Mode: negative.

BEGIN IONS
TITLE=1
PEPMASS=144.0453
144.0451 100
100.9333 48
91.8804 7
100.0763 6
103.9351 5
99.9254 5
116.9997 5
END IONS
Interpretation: Unknown. RT 438 s. Energy setting: 35.

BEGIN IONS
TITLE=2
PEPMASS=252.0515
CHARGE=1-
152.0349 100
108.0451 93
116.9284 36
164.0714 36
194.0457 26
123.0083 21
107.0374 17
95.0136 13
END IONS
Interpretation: C11H10NO6-; most likely C11H11NO6 as [M-H]-. No structure assigned. RT 438 s. Energy setting: 35.
Assigned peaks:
  194.0457 = C9H8NO4- (loss of C2H2O2)
  164.0714 = C9H10NO2- (loss of C2O4)
  152.0349 = C7H6NO3-
  108.0451 = C6H6NO-
  107.0374 = C6H5NO-•
  95.0136 = C5H3O2-
Structure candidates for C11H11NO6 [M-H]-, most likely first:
  5-(3-carboxypropanoylamino)-2-hydroxybenzoic acid, O=C(O)CCC(=O)Nc1ccc(O)c(C(=O)O)c1, p=0.48
  4-(3-carboxypropanoylamino)-2-hydroxybenzoic acid, O=C(O)CCC(=O)Nc1ccc(C(=O)O)c(O)c1, p=0.03
  other, p=0.49

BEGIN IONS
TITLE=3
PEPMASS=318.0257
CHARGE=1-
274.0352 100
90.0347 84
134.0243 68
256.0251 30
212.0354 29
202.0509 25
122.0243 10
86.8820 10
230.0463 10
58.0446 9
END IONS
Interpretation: C14H8NO8-; most likely C14H9NO8 as [M-H]-. No structure assigned. RT 439 s. Energy setting: 35.
Assigned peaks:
  274.0352 = C13H8NO6- (loss of CO2)
  230.0463 = C12H8NO4- (loss of C2O4)
  202.0509 = C11H8NO3-
  134.0243 = C7H4NO2-
  122.0243 = C6H4NO2-
  90.0347 = C6H4N-

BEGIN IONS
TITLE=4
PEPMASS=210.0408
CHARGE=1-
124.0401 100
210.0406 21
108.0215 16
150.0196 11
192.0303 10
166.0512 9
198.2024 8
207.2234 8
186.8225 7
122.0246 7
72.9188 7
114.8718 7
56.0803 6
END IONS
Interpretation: Composition C9H8NO5-; not identified further. RT 439 s. Energy setting: 35.
Assigned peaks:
  210.0406 = C9H8NO5- precursor
  192.0303 = C9H6NO4- (loss of H2O)
  166.0512 = C8H8NO3- (loss of CO2)
  150.0196 = C7H4NO3- (loss of C2H4O2)
  124.0401 = C6H6NO2- (loss of C3H2O3)
  122.0246 = C6H4NO2- (loss of C3H4O3)
  108.0215 = C6H4O2-•

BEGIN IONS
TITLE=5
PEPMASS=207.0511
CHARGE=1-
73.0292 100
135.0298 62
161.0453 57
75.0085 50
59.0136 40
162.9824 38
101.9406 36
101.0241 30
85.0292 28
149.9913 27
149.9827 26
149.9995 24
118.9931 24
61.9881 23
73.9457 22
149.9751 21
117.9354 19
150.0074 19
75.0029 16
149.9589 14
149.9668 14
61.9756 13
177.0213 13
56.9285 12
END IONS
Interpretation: Composition C7H11O7-; not identified further. RT 440 s. Energy setting: 35.
Assigned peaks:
  161.0453 = C6H9O5- (loss of CH2O2)
  135.0298 = C4H7O5- (loss of C3H4O2)
  101.0241 = C4H5O3-
  85.0292 = C4H5O2-
  75.0085 = C2H3O3-
  73.0292 = C3H5O2-
  59.0136 = C2H3O2-

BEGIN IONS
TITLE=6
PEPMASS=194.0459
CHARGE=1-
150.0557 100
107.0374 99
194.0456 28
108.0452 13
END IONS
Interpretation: Composition C9H8NO4-; not identified further. Possibly formed in the source. RT 440 s. Energy setting: 35.
Assigned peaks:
  194.0456 = C9H8NO4- precursor
  150.0557 = C8H8NO2- (loss of CO2)
  108.0452 = C6H6NO- (loss of C3H2O3)
  107.0374 = C6H5NO-•

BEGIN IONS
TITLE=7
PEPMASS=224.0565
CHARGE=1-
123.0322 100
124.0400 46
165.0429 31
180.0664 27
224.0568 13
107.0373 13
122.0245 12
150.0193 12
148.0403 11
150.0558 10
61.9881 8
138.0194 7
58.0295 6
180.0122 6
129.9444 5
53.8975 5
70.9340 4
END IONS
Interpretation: Composition C10H10NO5-; not identified further. RT 443 s. Energy setting: 35.
Assigned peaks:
  224.0568 = C10H10NO5- precursor
  180.0664 = C9H10NO3- (loss of CO2)
  165.0429 = C8H7NO3-•
  150.0558 = C8H8NO2- (loss of C2H2O3)
  150.0193 = C7H4NO3- (loss of C3H6O2)
  148.0403 = C8H6NO2- (loss of C2H4O3)
  138.0194 = C6H4NO3- (loss of C4H6O2)
  124.0400 = C6H6NO2-
  123.0322 = C6H5NO2-•
  122.0245 = C6H4NO2-
  107.0373 = C6H5NO-•
  58.0295 = C2H4NO-

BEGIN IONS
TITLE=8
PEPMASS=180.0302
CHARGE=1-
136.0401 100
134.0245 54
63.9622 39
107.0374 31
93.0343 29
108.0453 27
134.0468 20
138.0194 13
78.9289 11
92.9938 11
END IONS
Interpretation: Composition C8H6NO4-; not identified further. RT 443 s. Energy setting: 35.
Assigned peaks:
  138.0194 = C6H4NO3- (loss of C2H2O)
  136.0401 = C7H6NO2- (loss of CO2)
  134.0245 = C7H4NO2- (loss of CH2O2)
  108.0453 = C6H6NO- (loss of C2O3)
  107.0374 = C6H5NO-•
  93.0343 = C6H5O- (loss of C2HNO3)

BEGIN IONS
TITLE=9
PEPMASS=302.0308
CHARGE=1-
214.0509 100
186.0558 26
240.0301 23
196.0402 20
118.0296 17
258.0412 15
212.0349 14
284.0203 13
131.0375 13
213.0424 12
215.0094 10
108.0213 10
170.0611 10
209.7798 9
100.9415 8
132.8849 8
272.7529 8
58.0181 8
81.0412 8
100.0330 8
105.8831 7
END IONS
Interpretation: C14H8NO7-; most likely C14H9NO7 as [M-H]-. No structure assigned. RT 444 s. Energy setting: 35.
Assigned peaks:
  258.0412 = C13H8NO5- (loss of CO2)
  214.0509 = C12H8NO3- (loss of C2O4)
  213.0424 = C12H7NO3-•
  186.0558 = C11H8NO2-
  170.0611 = C11H8NO-
  131.0375 = C8H5NO-•
  118.0296 = C7H4NO-

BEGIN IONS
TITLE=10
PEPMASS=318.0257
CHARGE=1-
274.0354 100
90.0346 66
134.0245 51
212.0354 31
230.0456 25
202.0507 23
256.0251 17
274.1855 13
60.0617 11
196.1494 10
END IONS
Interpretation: C14H8NO8-; most likely C14H9NO8 as [M-H]-. No structure assigned. RT 444 s. Energy setting: 35.
Assigned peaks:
  274.0354 = C13H8NO6- (loss of CO2)
  230.0456 = C12H8NO4- (loss of C2O4)
  202.0507 = C11H8NO3-
  134.0245 = C7H4NO2-
  90.0346 = C6H4N-

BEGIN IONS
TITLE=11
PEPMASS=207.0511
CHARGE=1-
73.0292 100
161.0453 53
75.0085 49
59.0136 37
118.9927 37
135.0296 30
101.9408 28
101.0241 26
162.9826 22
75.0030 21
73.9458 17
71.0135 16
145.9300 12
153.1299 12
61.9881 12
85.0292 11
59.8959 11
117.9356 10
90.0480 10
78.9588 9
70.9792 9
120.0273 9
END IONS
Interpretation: Composition C7H11O7-; not identified further. RT 445 s. Energy setting: 35.
Assigned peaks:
  161.0453 = C6H9O5- (loss of CH2O2)
  135.0296 = C4H7O5- (loss of C3H4O2)
  101.0241 = C4H5O3-
  85.0292 = C4H5O2-
  75.0085 = C2H3O3-
  73.0292 = C3H5O2-
  71.0135 = C3H3O2-
  59.0136 = C2H3O2-

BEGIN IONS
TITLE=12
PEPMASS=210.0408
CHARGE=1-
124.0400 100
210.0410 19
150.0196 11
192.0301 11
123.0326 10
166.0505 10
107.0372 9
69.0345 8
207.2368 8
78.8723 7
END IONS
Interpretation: Composition C9H8NO5-; not identified further. Class: Benzene and substituted derivatives. RT 445 s. Energy setting: 35.
Assigned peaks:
  210.0410 = C9H8NO5- precursor
  192.0301 = C9H6NO4- (loss of H2O)
  166.0505 = C8H8NO3- (loss of CO2)
  150.0196 = C7H4NO3- (loss of C2H4O2)
  124.0400 = C6H6NO2- (loss of C3H2O3)
  123.0326 = C6H5NO2-•
  69.0345 = C4H5O-

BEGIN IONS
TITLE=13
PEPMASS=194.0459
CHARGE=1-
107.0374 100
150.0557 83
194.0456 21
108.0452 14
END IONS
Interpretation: Best structure, with high confidence: N-Acetyl Mesalazine, CC(=O)Nc1ccc(O)c(C(=O)O)c1 (C9H9NO4, [M-H]-). RT 445 s. Energy setting: 35.
Assigned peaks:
  194.0456 = C9H8NO4- precursor
  150.0557 = C8H8NO2- (loss of CO2)
  108.0452 = C6H6NO- (loss of C3H2O3)
  107.0374 = C6H5NO-•
Structure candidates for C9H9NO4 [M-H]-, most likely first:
  N-Acetyl Mesalazine, CC(=O)Nc1ccc(O)c(C(=O)O)c1, p=0.96
  other, p=0.04

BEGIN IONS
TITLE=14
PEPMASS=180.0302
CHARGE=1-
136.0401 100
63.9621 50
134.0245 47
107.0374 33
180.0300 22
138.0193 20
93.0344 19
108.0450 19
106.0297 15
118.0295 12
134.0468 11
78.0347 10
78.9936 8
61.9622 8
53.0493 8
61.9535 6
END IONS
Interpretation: Composition C8H6NO4-; not identified further. RT 448 s. Energy setting: 35.
Assigned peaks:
  180.0300 = C8H6NO4- precursor
  138.0193 = C6H4NO3- (loss of C2H2O)
  136.0401 = C7H6NO2- (loss of CO2)
  134.0245 = C7H4NO2- (loss of CH2O2)
  118.0295 = C7H4NO- (loss of CH2O3)
  108.0450 = C6H6NO- (loss of C2O3)
  107.0374 = C6H5NO-•
  106.0297 = C6H4NO- (loss of C2H2O3)
  93.0344 = C6H5O- (loss of C2HNO3)
  78.0347 = C5H4N-

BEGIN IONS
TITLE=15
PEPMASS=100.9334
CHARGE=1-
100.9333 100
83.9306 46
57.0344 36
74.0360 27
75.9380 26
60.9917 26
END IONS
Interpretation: No annotation. RT 449 s. Energy setting: 35.

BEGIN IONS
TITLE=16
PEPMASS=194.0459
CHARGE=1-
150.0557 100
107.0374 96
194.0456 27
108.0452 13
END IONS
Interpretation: Best structure, with high confidence: N-Acetyl Mesalazine, CC(=O)Nc1ccc(O)c(C(=O)O)c1 (C9H9NO4, [M-H]-). Class: Benzene and substituted derivatives. RT 451 s. Energy setting: 35.
Assigned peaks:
  194.0456 = C9H8NO4- precursor
  150.0557 = C8H8NO2- (loss of CO2)
  108.0452 = C6H6NO- (loss of C3H2O3)
  107.0374 = C6H5NO-•
Structure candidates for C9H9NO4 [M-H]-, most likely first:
  N-Acetyl Mesalazine, CC(=O)Nc1ccc(O)c(C(=O)O)c1, p=0.96
  other, p=0.04

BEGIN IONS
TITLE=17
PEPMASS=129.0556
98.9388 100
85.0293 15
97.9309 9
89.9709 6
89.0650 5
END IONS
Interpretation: No annotation. RT 453 s. Energy setting: 35.

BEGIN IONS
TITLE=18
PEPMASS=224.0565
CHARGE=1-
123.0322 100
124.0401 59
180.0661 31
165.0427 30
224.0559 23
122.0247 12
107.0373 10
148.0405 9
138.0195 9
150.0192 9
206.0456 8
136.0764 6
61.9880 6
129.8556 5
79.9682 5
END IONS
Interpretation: C10H10NO5-; most likely C10H11NO5 as [M-H]-. No structure assigned. RT 453 s. Energy setting: 35.
Assigned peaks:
  224.0559 = C10H10NO5- precursor
  206.0456 = C10H8NO4- (loss of H2O)
  180.0661 = C9H10NO3- (loss of CO2)
  165.0427 = C8H7NO3-•
  150.0192 = C7H4NO3- (loss of C3H6O2)
  148.0405 = C8H6NO2- (loss of C2H4O3)
  138.0195 = C6H4NO3- (loss of C4H6O2)
  136.0764 = C8H10NO- (loss of C2O4)
  124.0401 = C6H6NO2-
  123.0322 = C6H5NO2-•
  122.0247 = C6H4NO2-
  107.0373 = C6H5NO-•

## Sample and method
Sample origin: Homo sapiens
MS platform: Thermo Fusion Tribrid Orbitrap
Preparation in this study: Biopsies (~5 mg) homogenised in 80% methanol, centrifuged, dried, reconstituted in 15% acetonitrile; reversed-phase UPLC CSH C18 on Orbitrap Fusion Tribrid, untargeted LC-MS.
Treatment: before FMT-AID
Material: colon biopsy
Clinical group: ulcerative colitis
Run details: chromatography: Reversed phase; ACQUITY UPLC CSH C18 (100 x 1 mm, 1.7 um); sample source: Biopsy
Study: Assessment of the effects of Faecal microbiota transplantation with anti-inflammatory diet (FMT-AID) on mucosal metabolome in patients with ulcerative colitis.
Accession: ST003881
